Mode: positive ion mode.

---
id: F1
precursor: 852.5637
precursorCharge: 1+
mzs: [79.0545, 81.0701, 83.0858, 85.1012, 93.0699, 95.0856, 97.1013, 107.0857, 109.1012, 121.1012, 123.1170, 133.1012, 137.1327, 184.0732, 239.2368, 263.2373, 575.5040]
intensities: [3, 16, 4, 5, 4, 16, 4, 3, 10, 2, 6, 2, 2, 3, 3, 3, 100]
Fragments are those of a phosphatidylinositol. Mass fits PI 34:2, C43H79O13P, as [M+NH4]+. RT 326 s.
Peak assignments: 575.5040: C37H67O4+; 123.1170: C9H15+; 109.1012: C8H13+; 95.0856: C7H11+; 85.1012: C6H13+; 83.0858: C6H11+; 81.0701: C6H9+

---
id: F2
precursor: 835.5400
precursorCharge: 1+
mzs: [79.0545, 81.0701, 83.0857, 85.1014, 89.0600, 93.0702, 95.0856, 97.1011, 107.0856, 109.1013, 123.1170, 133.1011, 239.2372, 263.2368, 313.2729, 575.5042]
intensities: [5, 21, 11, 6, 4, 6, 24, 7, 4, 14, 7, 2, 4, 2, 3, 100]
C43H80O13P+; most likely C43H79O13P as [M+H]+. No structure assigned. Likely class: Glycerophospholipids. RT 327 s.
Peak assignments: 575.5042: C37H67O4+; 123.1170: C9H15+; 109.1013: C8H13+; 97.1011: C7H13+; 95.0856: C7H11+; 93.0702: C7H9+; 85.1014: C6H13+; 83.0857: C6H11+; 81.0701: C6H9+; 79.0545: C6H7+

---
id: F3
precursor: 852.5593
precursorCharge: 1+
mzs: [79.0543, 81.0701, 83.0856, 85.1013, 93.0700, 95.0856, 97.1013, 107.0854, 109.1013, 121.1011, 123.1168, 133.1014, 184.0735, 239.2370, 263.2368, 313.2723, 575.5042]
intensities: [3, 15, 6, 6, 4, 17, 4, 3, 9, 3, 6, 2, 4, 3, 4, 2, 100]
Fragments are those of a phosphatidylinositol. Mass fits PI 34:2, C43H79O13P, as [M+NH4]+. RT 327 s.
Peak assignments: 575.5042: C37H67O4+; 123.1168: C9H15+; 109.1013: C8H13+; 95.0856: C7H11+; 85.1013: C6H13+; 83.0856: C6H11+; 81.0701: C6H9+

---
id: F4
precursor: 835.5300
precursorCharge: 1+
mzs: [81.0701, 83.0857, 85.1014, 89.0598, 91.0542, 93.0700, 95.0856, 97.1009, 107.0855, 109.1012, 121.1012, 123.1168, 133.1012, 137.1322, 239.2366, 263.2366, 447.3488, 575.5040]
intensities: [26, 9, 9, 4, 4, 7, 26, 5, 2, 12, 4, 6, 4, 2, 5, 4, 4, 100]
C43H80O13P+; most likely C43H79O13P as [M+H]+. No structure assigned. RT 328 s.
Peak assignments: 575.5040: C37H67O4+; 239.2366: C16H31O+; 123.1168: C9H15+; 121.1012: C9H13+; 109.1012: C8H13+; 97.1009: C7H13+; 95.0856: C7H11+; 93.0700: C7H9+; 89.0598: C4H9O2+; 85.1014: C6H13+; 83.0857: C6H11+; 81.0701: C6H9+

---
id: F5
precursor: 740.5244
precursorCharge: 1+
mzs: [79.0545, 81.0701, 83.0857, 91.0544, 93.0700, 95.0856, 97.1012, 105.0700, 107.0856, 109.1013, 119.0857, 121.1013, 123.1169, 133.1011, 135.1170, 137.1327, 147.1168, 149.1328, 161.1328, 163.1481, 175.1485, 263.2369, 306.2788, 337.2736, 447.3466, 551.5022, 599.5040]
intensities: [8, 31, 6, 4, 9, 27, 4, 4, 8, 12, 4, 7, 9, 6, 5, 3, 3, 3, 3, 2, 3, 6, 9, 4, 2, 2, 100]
phosphatidylethanolamine; PE 36:4; C41H74NO8P; [M+H]+. RT 330 s.
Peak assignments: 599.5040: C39H67O4+; 337.2736: C21H37O3+; 306.2788: C20H36NO+; 263.2369: C18H31O+; 135.1170: C10H15+; 133.1011: C10H13+; 123.1169: C9H15+; 121.1013: C9H13+; 119.0857: C9H11+; 109.1013: C8H13+; 107.0856: C8H11+; 95.0856: C7H11+; 93.0700: C7H9+; 91.0544: C7H7+; 83.0857: C6H11+; 81.0701: C6H9+; 79.0545: C6H7+

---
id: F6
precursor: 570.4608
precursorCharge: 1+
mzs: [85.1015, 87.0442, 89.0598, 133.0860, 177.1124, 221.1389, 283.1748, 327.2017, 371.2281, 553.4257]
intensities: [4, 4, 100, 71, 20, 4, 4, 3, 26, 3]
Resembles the [M+NH4]+ spectrum of Polidocanol (CCCCCCCCCCCCOCCOCCOCCOCCOCCOCCOCCOCCOCCO, m/z 600.4681); the precursor differs by -CH2O. So [M+NH4]+ of C29H60O9. The formula is firmer than the structure. RT 332 s.
Peak assignments: 371.2281: C16H35O9+; 327.2017: C14H31O8+; 283.1748: C12H27O7+; 221.1389: C10H21O5+; 177.1124: C8H17O4+; 133.0860: C6H13O3+; 89.0598: C4H9O2+; 87.0442: C4H7O2+; 85.1015: C6H13+

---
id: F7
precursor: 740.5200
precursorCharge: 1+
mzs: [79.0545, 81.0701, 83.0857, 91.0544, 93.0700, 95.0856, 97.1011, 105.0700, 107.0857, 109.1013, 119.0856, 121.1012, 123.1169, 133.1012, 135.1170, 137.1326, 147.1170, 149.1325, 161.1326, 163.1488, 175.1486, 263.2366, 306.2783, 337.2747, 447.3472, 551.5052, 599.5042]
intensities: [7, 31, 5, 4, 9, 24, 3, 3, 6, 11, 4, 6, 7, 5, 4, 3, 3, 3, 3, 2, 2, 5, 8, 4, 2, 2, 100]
Fragments are those of a phosphatidylethanolamine. Mass fits PE 36:4, C41H74NO8P, as [M+H]+. RT 332 s.
Peak assignments: 599.5042: C39H67O4+; 337.2747: C21H37O3+; 306.2783: C20H36NO+; 263.2366: C18H31O+; 135.1170: C10H15+; 133.1012: C10H13+; 123.1169: C9H15+; 121.1012: C9H13+; 109.1013: C8H13+; 107.0857: C8H11+; 95.0856: C7H11+; 93.0700: C7H9+; 83.0857: C6H11+; 81.0701: C6H9+; 79.0545: C6H7+

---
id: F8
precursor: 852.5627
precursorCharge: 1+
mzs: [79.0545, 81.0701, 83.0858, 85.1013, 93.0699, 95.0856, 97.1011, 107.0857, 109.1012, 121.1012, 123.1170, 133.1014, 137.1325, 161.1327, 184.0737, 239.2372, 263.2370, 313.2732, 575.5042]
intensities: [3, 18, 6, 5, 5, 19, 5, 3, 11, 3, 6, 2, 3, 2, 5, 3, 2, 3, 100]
Level 3: PI 34:2 | C43H79O13P | [M+NH4]+. RT 333 s.
Peak assignments: 575.5042: C37H67O4+; 123.1170: C9H15+; 109.1012: C8H13+; 97.1011: C7H13+; 95.0856: C7H11+; 93.0699: C7H9+; 85.1013: C6H13+; 83.0858: C6H11+; 81.0701: C6H9+

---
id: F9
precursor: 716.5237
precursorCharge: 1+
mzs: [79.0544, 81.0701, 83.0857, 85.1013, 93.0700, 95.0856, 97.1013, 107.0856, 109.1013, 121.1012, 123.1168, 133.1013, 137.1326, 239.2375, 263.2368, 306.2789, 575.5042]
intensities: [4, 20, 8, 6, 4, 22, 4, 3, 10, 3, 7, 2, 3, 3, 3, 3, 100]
PE 34:2, C39H74NO8P, [M+H]+; phosphatidylethanolamine by its class-specific fragments. RT 333 s.
Peak assignments: 575.5042: C37H67O4+; 123.1168: C9H15+; 109.1013: C8H13+; 95.0856: C7H11+; 93.0700: C7H9+; 85.1013: C6H13+; 83.0857: C6H11+; 81.0701: C6H9+

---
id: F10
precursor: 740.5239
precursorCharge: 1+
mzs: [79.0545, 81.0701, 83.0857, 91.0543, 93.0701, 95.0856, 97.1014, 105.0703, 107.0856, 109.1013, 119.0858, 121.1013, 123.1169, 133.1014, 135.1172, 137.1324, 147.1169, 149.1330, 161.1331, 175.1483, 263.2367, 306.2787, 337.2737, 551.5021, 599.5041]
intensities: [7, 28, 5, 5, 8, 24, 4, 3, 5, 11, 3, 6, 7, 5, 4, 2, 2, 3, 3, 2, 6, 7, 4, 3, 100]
Fragments are those of a phosphatidylethanolamine. Mass fits PE 36:4, C41H74NO8P, as [M+H]+. RT 337 s.
Peak assignments: 599.5041: C39H67O4+; 306.2787: C20H36NO+; 263.2367: C18H31O+; 133.1014: C10H13+; 123.1169: C9H15+; 121.1013: C9H13+; 109.1013: C8H13+; 107.0856: C8H11+; 95.0856: C7H11+; 93.0701: C7H9+; 91.0543: C7H7+; 83.0857: C6H11+; 81.0701: C6H9+; 79.0545: C6H7+

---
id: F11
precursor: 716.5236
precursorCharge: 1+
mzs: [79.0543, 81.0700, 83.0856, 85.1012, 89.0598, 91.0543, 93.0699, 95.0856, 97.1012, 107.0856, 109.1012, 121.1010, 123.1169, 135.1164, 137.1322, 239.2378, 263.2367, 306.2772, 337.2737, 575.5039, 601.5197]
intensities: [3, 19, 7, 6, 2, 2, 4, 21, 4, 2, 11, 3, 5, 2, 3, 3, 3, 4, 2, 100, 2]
PE 34:2, C39H74NO8P, [M+H]+; phosphatidylethanolamine by its class-specific fragments. RT 339 s.
Peak assignments: 575.5039: C37H67O4+; 123.1169: C9H15+; 109.1012: C8H13+; 97.1012: C7H13+; 95.0856: C7H11+; 85.1012: C6H13+; 83.0856: C6H11+; 81.0700: C6H9+

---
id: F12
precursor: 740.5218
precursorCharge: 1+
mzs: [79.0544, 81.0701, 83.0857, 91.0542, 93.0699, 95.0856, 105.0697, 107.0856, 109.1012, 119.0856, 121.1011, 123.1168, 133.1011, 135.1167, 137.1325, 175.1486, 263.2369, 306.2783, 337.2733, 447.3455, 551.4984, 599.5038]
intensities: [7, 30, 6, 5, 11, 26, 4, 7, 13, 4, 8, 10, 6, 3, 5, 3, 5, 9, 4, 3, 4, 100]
Lipid: PE 36:4 (C41H74NO8P, [M+H]+). RT 340 s.
Peak assignments: 599.5038: C39H67O4+; 337.2733: C21H37O3+; 306.2783: C20H36NO+; 263.2369: C18H31O+; 137.1325: C10H17+; 133.1011: C10H13+; 123.1168: C9H15+; 121.1011: C9H13+; 109.1012: C8H13+; 107.0856: C8H11+; 95.0856: C7H11+; 93.0699: C7H9+; 91.0542: C7H7+; 83.0857: C6H11+; 81.0701: C6H9+; 79.0544: C6H7+

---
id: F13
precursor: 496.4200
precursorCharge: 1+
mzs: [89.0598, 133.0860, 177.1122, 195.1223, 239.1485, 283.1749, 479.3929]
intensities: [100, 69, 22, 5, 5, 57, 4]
C26H58NO7+; most likely C26H54O7 as [M+NH4]+. No structure assigned. Likely class: Organooxygen compounds. RT 341 s.
Chance of each structure for C26H54O7 [M+NH4]+: 3,6,9,12,15,18-Hexaoxadotriacontan-1-ol, CCCCCCCCCCCCCCOCCOCCOCCOCCOCCOCCO, p=0.30; CCCCCCCCCCCCC(C)OCCOCCOCCOCCOCCOCCO (in silico), p=0.07; not listed, p=0.63
Peak assignments: 479.3929: C26H55O7+ (NH3 lost); 283.1749: C12H27O7+; 239.1485: C10H23O6+; 195.1223: C8H19O5+

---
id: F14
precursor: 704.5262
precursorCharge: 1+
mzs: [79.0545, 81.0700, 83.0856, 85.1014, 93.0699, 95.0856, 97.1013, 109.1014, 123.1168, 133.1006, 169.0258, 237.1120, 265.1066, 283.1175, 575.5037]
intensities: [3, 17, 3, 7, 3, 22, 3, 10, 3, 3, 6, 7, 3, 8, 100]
Level 3: related to PE 34:2, with -C (-12.0000 Da). So [M+H]+ of C38H74NO8P. The scaffold is a hypothesis. RT 343 s.
Peak assignments: 575.5037: C37H67O4+; 133.1006: C10H13+; 123.1168: C9H15+; 109.1014: C8H13+; 97.1013: C7H13+; 95.0856: C7H11+; 93.0699: C7H9+; 85.1014: C6H13+; 83.0856: C6H11+; 81.0700: C6H9+

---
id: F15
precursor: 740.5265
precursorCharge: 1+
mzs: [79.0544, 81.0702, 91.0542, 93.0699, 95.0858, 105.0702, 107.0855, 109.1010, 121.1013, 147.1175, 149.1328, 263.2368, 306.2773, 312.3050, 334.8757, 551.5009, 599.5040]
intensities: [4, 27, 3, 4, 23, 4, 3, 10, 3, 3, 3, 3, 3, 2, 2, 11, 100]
Level 3: PE 36:4 | C41H74NO8P | [M+H]+. RT 344 s.
Peak assignments: 599.5040: C39H67O4+; 551.5009: C35H67O4+; 109.1010: C8H13+; 95.0858: C7H11+; 93.0699: C7H9+; 81.0702: C6H9+; 79.0544: C6H7+

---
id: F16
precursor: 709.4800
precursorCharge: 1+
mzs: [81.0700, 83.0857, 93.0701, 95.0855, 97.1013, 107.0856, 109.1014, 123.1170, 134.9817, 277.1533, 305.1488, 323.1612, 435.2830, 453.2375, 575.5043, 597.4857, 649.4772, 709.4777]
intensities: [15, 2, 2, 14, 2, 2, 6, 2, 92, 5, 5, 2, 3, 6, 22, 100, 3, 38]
C38H71NaO8P+; most likely C38H71O8P as [M+Na]+. No structure assigned. Likely class: Glycerophospholipids. RT 346 s.
Chance of each structure for C38H71O8P [M+Na]+: CCCCCC=CCC=CCCCCCCCC(=O)OC(COC(=O)CCCCCCCCCCCCCCC)COP(=O)(O)OC, p=0.30; CCCCCC=CCC=CCCCCCCCC(=O)OCC(COP(=O)(O)OC)OC(=O)CCCCCCCCCCCCCCC (in silico), p=0.05; CCCCCCC=CCC=CCCCCCCCC(=O)OC(COC(=O)CCCCCCCCCCCCCC)COP(=O)(O)OC, p=0.04; CCCCCC=CCC=CCCCCCCCCCC(=O)OC(COC(=O)CCCCCCCCCCCCC)COP(=O)(O)OC, p=0.03; not listed, p=0.58
Peak assignments: 709.4777: C38H71NaO8P+ (precursor); 453.2375: C22H39NaO6P+; 305.1488: C12H27NaO5P+; 277.1533: C11H27NaO4P+; 134.9817: CH5NaO4P+; 109.1014: C8H13+; 95.0855: C7H11+; 81.0700: C6H9+

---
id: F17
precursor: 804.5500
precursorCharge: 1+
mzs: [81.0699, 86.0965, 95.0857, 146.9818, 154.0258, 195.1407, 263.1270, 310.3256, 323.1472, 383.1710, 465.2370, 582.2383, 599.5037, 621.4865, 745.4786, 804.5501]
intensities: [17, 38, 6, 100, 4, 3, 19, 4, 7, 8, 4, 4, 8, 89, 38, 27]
C44H80NNaO8P+; most likely C44H80NO8P as [M+Na]+. No structure assigned. Likely class: Glycerophospholipids. RT 348 s.
Peak assignments: 804.5501: C44H80NNaO8P+ (precursor); 745.4786: C41H71NaO8P+ (C3H9N lost); 465.2370: C23H39NaO6P+; 146.9818: C2H5NaO4P+; 95.0857: C7H11+; 86.0965: C5H12N+; 81.0699: C6H9+

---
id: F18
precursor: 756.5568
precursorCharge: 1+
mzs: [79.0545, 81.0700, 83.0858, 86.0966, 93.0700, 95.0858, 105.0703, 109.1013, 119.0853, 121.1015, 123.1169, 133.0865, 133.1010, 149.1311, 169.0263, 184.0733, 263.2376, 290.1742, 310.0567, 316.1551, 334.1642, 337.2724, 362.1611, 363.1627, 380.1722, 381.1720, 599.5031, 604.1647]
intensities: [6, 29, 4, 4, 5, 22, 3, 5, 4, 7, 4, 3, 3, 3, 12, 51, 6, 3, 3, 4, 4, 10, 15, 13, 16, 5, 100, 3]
Fragments are those of a phosphatidylcholine. Mass fits PC 34:3, C42H78NO8P, as [M+H]+. RT 350 s.
Peak assignments: 599.5031: C39H67O4+; 337.2724: C21H37O3+; 263.2376: C18H31O+; 184.0733: C5H15NO4P+; 169.0263: C4H10O5P+; 123.1169: C9H15+; 121.1015: C9H13+; 109.1013: C8H13+; 95.0858: C7H11+; 93.0700: C7H9+; 83.0858: C6H11+; 81.0700: C6H9+; 79.0545: C6H7+

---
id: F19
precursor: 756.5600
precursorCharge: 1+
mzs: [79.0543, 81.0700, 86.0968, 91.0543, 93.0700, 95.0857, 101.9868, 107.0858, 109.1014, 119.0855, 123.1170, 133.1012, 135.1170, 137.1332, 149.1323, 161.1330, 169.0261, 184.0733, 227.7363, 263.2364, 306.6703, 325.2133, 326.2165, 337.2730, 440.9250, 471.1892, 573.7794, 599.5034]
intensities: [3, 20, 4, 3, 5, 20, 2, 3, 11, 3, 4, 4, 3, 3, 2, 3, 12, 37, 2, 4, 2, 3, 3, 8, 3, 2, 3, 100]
Composition C42H79NO8P+; not identified further. RT 354 s.
Peak assignments: 599.5034: C39H67O4+; 337.2730: C21H37O3+; 263.2364: C18H31O+; 184.0733: C5H15NO4P+; 169.0261: C4H10O5P+; 123.1170: C9H15+; 109.1014: C8H13+; 95.0857: C7H11+; 93.0700: C7H9+; 86.0968: C5H12N+; 81.0700: C6H9+

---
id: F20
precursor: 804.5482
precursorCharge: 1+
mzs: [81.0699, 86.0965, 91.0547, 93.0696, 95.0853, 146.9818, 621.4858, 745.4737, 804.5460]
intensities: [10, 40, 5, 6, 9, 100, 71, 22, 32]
C44H80NNaO8P+; most likely C44H80NO8P as [M+Na]+. No structure assigned. RT 355 s.
Peak assignments: 804.5460: C44H80NNaO8P+ (precursor); 146.9818: C2H5NaO4P+; 95.0853: C7H11+; 93.0696: C7H9+; 91.0547: C7H7+; 86.0965: C5H12N+; 81.0699: C6H9+

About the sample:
Instrument: Q-Exactive
Run details: run type: blank
Project: Corn Time Laps II
Accession: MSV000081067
